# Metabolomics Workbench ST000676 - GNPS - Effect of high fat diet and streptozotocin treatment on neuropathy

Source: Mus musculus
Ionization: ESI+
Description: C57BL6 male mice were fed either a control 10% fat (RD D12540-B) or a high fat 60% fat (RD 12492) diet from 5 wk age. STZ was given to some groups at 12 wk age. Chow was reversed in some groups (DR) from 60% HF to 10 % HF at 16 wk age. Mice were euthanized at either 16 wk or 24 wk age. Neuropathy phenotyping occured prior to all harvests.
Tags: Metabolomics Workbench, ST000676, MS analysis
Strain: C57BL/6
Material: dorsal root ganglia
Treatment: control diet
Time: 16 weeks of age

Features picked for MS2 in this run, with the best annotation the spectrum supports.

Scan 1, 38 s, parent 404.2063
105.070 [24.6] C8H9+; 121.065 [17.5] C8H9O+; 147.064 [4.5] C6H11O4+; 267.120 [11.0] C14H19O5+ (C8H11NO lost); 369.266 [5.5]; 369.302 [8.8]; 387.180 [100.0] C22H27O6+ (NH3 lost); 404.209 [49.4] C22H30NO6+ (precursor)
Annotation: C22H30NO6+; most likely C22H26O6 as [M+NH4]+. No structure assigned. Estimated probability 0.92.
Chance of each structure for C22H26O6 [M+NH4]+: 0.35 Cc1ccc(C2OC3COC(c4ccc(C)cc4)OC3C(C(O)CO)O2)cc1; 0.05 Cc1ccc(C2OCC(C3OC(c4ccc(C)cc4)OC3C(O)CO)O2)cc1; 0.04 Cc1ccc(C2OCC(C(O)C(O)C3COC(c4ccc(C)cc4)O3)O2)cc1; 0.04 CC1(c2ccccc2)OC2COC(C)(c3ccccc3)OC2C(C(O)CO)O1; 0.52 none of these

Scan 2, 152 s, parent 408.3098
149.023 [100.0] C8H5O3+; 167.034 [14.6] C8H7O4+; 261.150 [4.4]; 279.160 [11.4] C16H23O4+ (C8H19N lost); 391.282 [77.7] C24H39O4+ (NH3 lost)
Annotation: C24H42NO4+; most likely C24H38O4 as [M+NH4]+. No structure assigned. Estimated probability 0.96.
Chance of each structure for C24H38O4 [M+NH4]+: 0.30 Bis(2-ethylhexyl) terephthalate, CCCCC(CC)COC(=O)c1ccc(C(=O)OCC(CC)CCCC)cc1; 0.05 bis(2-ethylhexyl) benzene-1,3-dicarboxylate, CCCCC(CC)COC(=O)c1cccc(C(=O)OCC(CC)CCCC)c1; 0.65 none of these

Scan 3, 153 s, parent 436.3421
113.133 [1.9] C8H17+; 149.023 [35.7] C8H5O3+; 167.032 [8.0] C8H7O4+; 261.041 [4.7]; 261.143 [2.5]; 279.156 [7.3] C16H23O4+ (C10H23N lost); 377.126 [13.0]; 391.282 [46.4] C24H39O4+ (C2H7N lost); 395.097 [2.1]; 419.366 [3.2]; 436.342 [100.0] C26H46NO4+ (precursor)
Annotation: C26H46NO4+; most likely C26H42O4 as [M+NH4]+. No structure assigned. Likely class: Benzene and substituted derivatives. Estimated probability 0.91.

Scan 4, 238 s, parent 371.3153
59.064 [16.1]; 71.087 [5.6] C5H11+; 83.049 [3.8] C5H7O+; 101.060 [15.7] C5H9O2+; 111.044 [21.4] C6H7O2+; 129.055 [71.6] C6H9O3+; 147.064 [20.0] C6H11O4+; 241.176 [16.9]; 259.189 [29.2] C14H27O4+ (C8H16 lost); 268.983 [5.3]; 354.339 [5.2]; 371.315 [100.0] C22H43O4+ (precursor)
Annotation: C22H42O4, [M+H]+: Di(2-ethylhexyl) adipate or an isomer (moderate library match). CCCCC(CC)COC(=O)CCCCC(=O)OCC(CC)CCCC

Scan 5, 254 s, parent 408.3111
149.023 [100.0] C8H5O3+; 167.033 [15.6] C8H7O4+; 261.149 [4.3]; 279.158 [12.1] C16H23O4+ (C8H19N lost); 391.284 [82.6] C24H39O4+ (NH3 lost)
Annotation: C24H42NO4+; most likely C24H38O4 as [M+NH4]+. No structure assigned. Likely class: Benzene and substituted derivatives. Estimated probability 0.96.
Chance of each structure for C24H38O4 [M+NH4]+: 0.30 Bis(2-ethylhexyl) terephthalate, CCCCC(CC)COC(=O)c1ccc(C(=O)OCC(CC)CCCC)cc1; 0.05 bis(2-ethylhexyl) benzene-1,3-dicarboxylate, CCCCC(CC)COC(=O)c1cccc(C(=O)OCC(CC)CCCC)c1; 0.65 none of these

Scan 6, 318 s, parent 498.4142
165.091 [56.5] C10H13O2+; 193.086 [19.2] C11H13O3+; 211.097 [26.1] C11H15O4+; 463.378 [100.0] C29H51O4+ (H2O + NH3 lost); 498.415 [50.6] C29H56NO5+ (precursor)
Annotation: C29H56NO5+; most likely C29H52O5 as [M+NH4]+. No structure assigned. Estimated probability 0.98.

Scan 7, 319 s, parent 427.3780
88.113 [3.8]; 105.029 [8.1]; 121.102 [3.9] C9H13+; 139.111 [14.6] C9H15O+; 149.021 [5.3]; 185.117 [92.9] C10H17O3+; 203.126 [5.5] C10H19O4+; 297.241 [7.6] C18H33O3+ (C8H18O lost); 315.249 [21.1] C18H35O4+ (C8H16 lost); 323.014 [7.2]; 383.180 [6.9]; 409.368 [5.9] C26H49O3+ (H2O lost); 410.411 [3.7]; 427.379 [100.0] C26H51O4+ (precursor)
Annotation: C26H51O4+; most likely C26H50O4 as [M+H]+. No structure assigned. Likely class: Fatty Acyls. Estimated probability 0.96.
Chance of each structure for C26H50O4 [M+H]+: 0.30 Dioctyl sebacate, CCCCCCCCOC(=O)CCCCCCCCC(=O)OCCCCCCCC; 0.14 bis (2ethylhexyl) sebacate, CCCCC(CC)COC(=O)CCCCCCCCC(=O)OCC(CC)CCCC; 0.04 bis(6-methylheptyl) decanedioate, CC(C)CCCCCOC(=O)CCCCCCCCC(=O)OCCCCCC(C)C; 0.52 none of these

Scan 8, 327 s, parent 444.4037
121.101 [5.7] C9H13+; 139.112 [10.3] C9H15O+; 185.117 [76.8] C10H17O3+; 203.127 [6.0] C10H19O4+; 297.244 [10.5]; 315.254 [17.9] C18H35O4+ (C8H19N lost); 427.378 [100.0] C26H51O4+ (NH3 lost); 444.404 [25.3] C26H54NO4+ (precursor)
Annotation: C26H54NO4+; most likely C26H50O4 as [M+NH4]+. No structure assigned. Likely class: Fatty Acyls. Estimated probability 1.00.
Chance of each structure for C26H50O4 [M+NH4]+: 0.30 Dioctyl sebacate, CCCCCCCCOC(=O)CCCCCCCCC(=O)OCCCCCCCC; 0.09 bis (2ethylhexyl) sebacate, CCCCC(CC)COC(=O)CCCCCCCCC(=O)OCC(CC)CCCC; 0.07 bis(6-methylheptyl) decanedioate, CC(C)CCCCCOC(=O)CCCCCCCCC(=O)OCCCCCC(C)C; 0.54 none of these

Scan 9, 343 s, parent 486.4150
57.073 [4.3]; 71.087 [6.3] C5H11+; 85.102 [5.3] C6H13+; 101.025 [4.1] C4H5O3+; 155.180 [4.0] C11H23+; 169.195 [4.2] C12H25+; 183.211 [3.9] C13H27+; 199.095 [14.6] C10H15O4+; 253.289 [33.2] C18H37+; 353.305 [31.7] C22H41O3+ (C6H15NO2 lost); 469.388 [93.6] C28H53O5+ (NH3 lost); 486.416 [100.0] C28H56NO5+ (precursor)
Annotation: C28H56NO5+; most likely C28H52O5 as [M+NH4]+. No structure assigned. Estimated probability 0.97.

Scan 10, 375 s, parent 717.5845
184.073 [18.9] C5H15NO4P+; 497.278 [1.1]; 576.508 [1.6] C33H71NO4P+ (C7H11NO2 lost); 602.530 [0.9]; 657.402 [0.9]; 699.565 [1.2]; 715.311 [0.9]; 717.588 [100.0] C40H82N2O6P+ (precursor)
Annotation: C40H82N2O6P+; most likely C40H81N2O6P as [M+H]+. No structure assigned. Estimated probability 0.97.

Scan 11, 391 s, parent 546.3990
88.114 [1.2]; 89.060 [2.2]; 133.084 [2.2]; 156.115 [1.4]; 165.089 [1.4] C10H13O2+; 177.110 [2.2]; 209.113 [1.1]; 247.204 [2.2] C17H27O+; 253.144 [1.0] C14H21O4+; 291.234 [5.2] C19H31O2+; 335.258 [2.7]; 385.313 [1.2] C26H41O2+ (C3H15NO6 lost); 403.229 [6.7] C20H35O8+ (C9H21N lost); 403.254 [1.0]; 423.310 [1.9]; 486.345 [1.6] C26H48NO7+ (C3H8O lost); 511.401 [1.9]; 529.372 [22.4] C29H53O8+ (NH3 lost); 529.420 [1.0]; 544.645 [1.1]; 546.398 [100.0] C29H56NO8+ (precursor)
Annotation: C29H56NO8+; most likely C29H52O8 as [M+NH4]+. No structure assigned. Likely class: Benzene and substituted derivatives. Estimated probability 0.95.
Chance of each structure for C29H52O8 [M+NH4]+: 0.31 CCCCCCC(C)(C)c1ccc(OCCOCCOCCOCCOCCOCCOCCO)cc1; 0.15 CCCCCCCCCc1ccc(OCCOCCOCCOCCOCCOCCOCCO)cc1; 0.05 CCC(C)CCC(CC)c1ccc(OCCOCCOCCOCCOCCOCCOCCO)cc1; 0.04 CC(C)CCCCCCc1ccc(OCCOCCOCCOCCOCCOCCOCCO)cc1; 0.45 none of these

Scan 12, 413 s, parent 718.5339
577.519 [84.3] C37H69O4+ (C2H8NO4P lost); 603.536 [15.9]; 718.536 [100.0] C39H77NO8P+ (precursor)
Annotation: [M+H]+ of PE 34:1, C39H76NO8P (rule-based lipid annotation).

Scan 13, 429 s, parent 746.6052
184.073 [14.6] C5H15NO4P+; 508.358 [0.6]; 605.553 [5.8] C39H73O4+ (C3H12NO3P lost); 631.566 [1.4] C41H75O4+ (CH10NO3P lost); 703.445 [1.3]; 744.181 [0.7]; 746.605 [100.0] C42H85NO7P+ (precursor)
Annotation: Lipid: PC O-34:1 (C42H84NO7P, [M+H]+).

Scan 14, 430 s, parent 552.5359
252.266 [5.2] C17H34N+; 264.269 [57.6] C18H34N+; 282.275 [8.6]; 476.238 [7.5]; 516.518 [9.1] C35H66NO+ (2 H2O lost); 534.525 [100.0] C35H68NO2+ (H2O lost); 552.530 [31.3] C35H70NO3+ (precursor)
Annotation: Cer 18:1;O2/17:0, C35H69NO3, [M+H]+; ceramide by its class-specific fragments.

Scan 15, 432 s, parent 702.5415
311.261 [3.3]; 313.274 [8.9] C19H37O3+; 339.290 [20.2] C21H39O3+; 364.261 [9.9]; 390.279 [4.9] C20H41NO4P+; 392.293 [1.5] C20H43NO4P+; 462.300 [1.5] C23H45NO6P+; 561.528 [10.5] C37H69O3+ (C2H8NO4P lost); 684.549 [1.3]; 702.540 [100.0] C39H77NO7P+ (precursor)
Annotation: C39H77NO7P+; most likely C39H76NO7P as [M+H]+. No structure assigned. Likely class: Glycerophospholipids. Estimated probability 1.00.

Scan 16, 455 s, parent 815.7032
153.062 [4.6]; 153.103 [5.0]; 153.137 [24.3] C9H17N2+; 184.073 [100.0] C5H15NO4P+; 185.077 [8.5]; 685.424 [7.0]; 746.511 [7.7]; 797.681 [4.3] C47H94N2O5P+ (H2O lost)
Annotation: Lipid: SM 42:1;O2 (C47H95N2O6P, [M+H]+). Sum composition; the individual chains are not resolved.

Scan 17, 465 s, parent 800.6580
264.268 [13.1] C18H34N+; 590.586 [6.0] C39H76NO2+; 602.587 [29.1] C40H76NO2+ (C6H14O7 lost); 620.601 [31.8] C40H78NO3+ (C6H12O6 lost); 782.651 [100.0] C46H88NO8+ (H2O lost); 800.663 [57.5] C46H90NO9+ (precursor)
Annotation: C46H90NO9+; most likely C46H89NO9 as [M+H]+. No structure assigned. Likely class: Fatty Acyls. Estimated probability 1.00.

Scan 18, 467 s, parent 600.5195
295.229 [2.4] C18H31O3+; 327.252 [3.1] C19H35O4+; 355.286 [10.4] C21H39O4+; 383.315 [50.1] C23H43O4+; 411.345 [4.7] C25H47O4+ (C10H23NO2 lost); 439.379 [31.4] C27H51O4+ (C8H19NO2 lost); 467.414 [5.2] C29H55O4+ (C6H15NO2 lost); 583.494 [4.3] C35H67O6+ (NH3 lost); 600.521 [100.0] C35H70NO6+ (precursor)
Annotation: Level 3: TG 32:0 | C35H66O6 | [M+NH4]+. Sum composition; the individual chains are not resolved.

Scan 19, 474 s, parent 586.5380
313.272 [26.6] C19H37O3+; 551.504 [100.0] C35H67O4+ (H2O + NH3 lost); 586.543 [18.8] C35H72NO5+ (precursor)
Annotation: [M+NH4]+ of DG 16:0_16:0, C35H68O5 (rule-based lipid annotation).

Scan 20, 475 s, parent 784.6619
264.269 [16.5] C18H34N+; 309.280 [9.2] C20H37O2+; 586.581 [4.9] C36H76NO4+ (C10H14O4 lost); 586.607 [4.9]; 588.622 [2.5]; 604.590 [10.0]; 604.612 [9.9]; 622.627 [7.0] C44H80N+ (C2H10O8 lost); 749.633 [3.0] C46H85O7+ (H2O + NH3 lost); 766.654 [62.3] C46H88NO7+ (H2O lost); 767.648 [2.9]; 784.660 [100.0] C46H90NO8+ (precursor)
Annotation: Best formula C46H89NO8 as [M+H]+; not identified further.
